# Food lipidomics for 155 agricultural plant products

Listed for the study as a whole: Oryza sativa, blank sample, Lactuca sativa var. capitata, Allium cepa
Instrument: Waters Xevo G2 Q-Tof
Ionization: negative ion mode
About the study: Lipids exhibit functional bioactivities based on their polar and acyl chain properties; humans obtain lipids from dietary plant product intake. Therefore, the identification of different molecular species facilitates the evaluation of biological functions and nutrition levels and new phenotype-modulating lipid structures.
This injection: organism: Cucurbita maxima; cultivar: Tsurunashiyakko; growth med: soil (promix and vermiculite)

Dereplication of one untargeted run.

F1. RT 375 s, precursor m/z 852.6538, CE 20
196.041 2
277.219 100 C18H29O2-
278.221 21
279.252 3
395.389 41 C26H51O2-
396.385 6 C25H50NO2-
397.386 4 C29H49-
503.347 3
592.436 4 C31H63NO7P-
852.651 43 C49H91NO8P- precursor
Annotation: C49H91NO8P-; most likely C49H92NO8P as [M-H]-. No structure assigned.

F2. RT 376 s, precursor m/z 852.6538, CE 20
140.011 4
234.841 2
277.219 100 C18H29O2-
278.224 12
279.230 3
395.389 49 C26H51O2-
396.397 13
592.421 6
852.647 65 C49H91NO8P- precursor
Annotation: phosphatidylethanolamine; PE 18:3_26:0; C49H92NO8P; [M-H]-.

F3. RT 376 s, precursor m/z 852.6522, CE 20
140.013 3
140.070 3
277.219 100 C18H29O2-
278.223 15
395.392 31 C26H51O2-
396.399 14
397.402 2
400.220 7
592.437 2
816.619 6
852.651 59 C49H91NO8P- precursor
Annotation: Head-group and chain ions give phosphatidylethanolamine: PE 18:3_26:0, C49H92NO8P, [M-H]-.

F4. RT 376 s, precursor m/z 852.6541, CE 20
277.217 100 C18H29O2-
278.227 27
395.381 21
395.400 29
396.388 9
475.282 2
592.434 3
852.654 61 C49H91NO8P- precursor
Annotation: C49H91NO8P-; most likely C49H92NO8P as [M-H]-. No structure assigned.

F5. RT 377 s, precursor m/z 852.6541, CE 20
102.028 2
277.220 100 C18H29O2-
278.209 17
278.228 9
353.337 2
395.391 34 C26H51O2-
396.388 9
592.461 3
593.437 4
852.649 51 C49H91NO8P- precursor
Annotation: C49H91NO8P-; most likely C49H92NO8P as [M-H]-. No structure assigned.

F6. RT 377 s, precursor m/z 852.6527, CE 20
100.940 3
140.015 3
196.047 3
277.220 100 C18H29O2-
278.222 11
279.224 3
367.370 3
395.395 38
396.391 16
574.443 6
592.432 2
593.439 4
Annotation: C49H91NO8P-; most likely C49H92NO8P as [M-H]-. No structure assigned.

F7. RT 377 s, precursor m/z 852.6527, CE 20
140.021 2
196.041 4
223.852 2
277.217 100 C18H29O2-
278.230 6
279.222 3
279.243 2
395.393 40 C26H51O2-
396.383 14 C25H50NO2-
592.441 3
852.654 52 C49H91NO8P- precursor
Annotation: C49H91NO8P-; most likely C49H92NO8P as [M-H]-. No structure assigned.

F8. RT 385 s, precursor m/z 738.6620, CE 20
153.000 3
266.208 5
392.232 7
395.384 12
418.418 3
436.410 5
439.435 4
450.433 20 C29H56NO2-
656.605 4
657.657 4
660.619 4
692.659 100 C44H86NO4- (CH2O2 lost)
693.663 30
694.652 10
738.668 6 C45H88NO6- precursor
Annotation: Ion formula C45H88NO6-; adduct and structure open.

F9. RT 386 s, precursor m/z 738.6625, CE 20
124.947 6
265.218 14 C17H29O2-
277.218 10 C18H29O2-
279.237 31
284.040 5
396.399 7
420.434 6
436.416 5 C28H54NO2-
438.434 44 C28H56NO2-
450.438 10
451.442 9
488.439 6
656.653 15 C41H86NO4- (C4H2O2 lost)
674.645 100 C44H84NO3- (CH2O2 + H2O lost)
674.711 5
674.773 6
692.505 6
692.652 38 C44H86NO4- (CH2O2 lost)
693.486 9
693.658 77
694.663 7
Annotation: Ion formula C45H88NO6-; adduct and structure open. Class: Sphingolipids.

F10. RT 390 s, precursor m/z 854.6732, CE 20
140.017 4
279.231 100 C18H31O2-
280.242 26
395.390 39 C26H51O2-
396.396 12
397.409 8 C26H53O2-
574.434 5
593.429 2
854.672 36 C49H93NO8P- precursor
Annotation: C49H93NO8P-; most likely C49H94NO8P as [M-H]-. No structure assigned. Class: Glycerophospholipids.

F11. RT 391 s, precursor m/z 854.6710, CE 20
159.897 2
277.222 3
279.232 100 C18H31O2-
280.235 16
395.344 3
395.383 42
396.390 10
486.539 2
547.197 7
574.410 3
854.666 65 C49H93NO8P- precursor
Annotation: C49H93NO8P-; most likely C49H94NO8P as [M-H]-. No structure assigned.

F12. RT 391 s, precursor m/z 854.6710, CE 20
140.010 2
279.233 100 C18H31O2-
280.231 22 C17H30NO2-
280.251 4
395.397 50
396.389 5
427.015 2
592.446 5 C35H63NO4P-
839.867 2
854.670 56 C49H93NO8P- precursor
Annotation: C49H93NO8P-; most likely C49H94NO8P as [M-H]-. No structure assigned. Class: Glycerophospholipids.
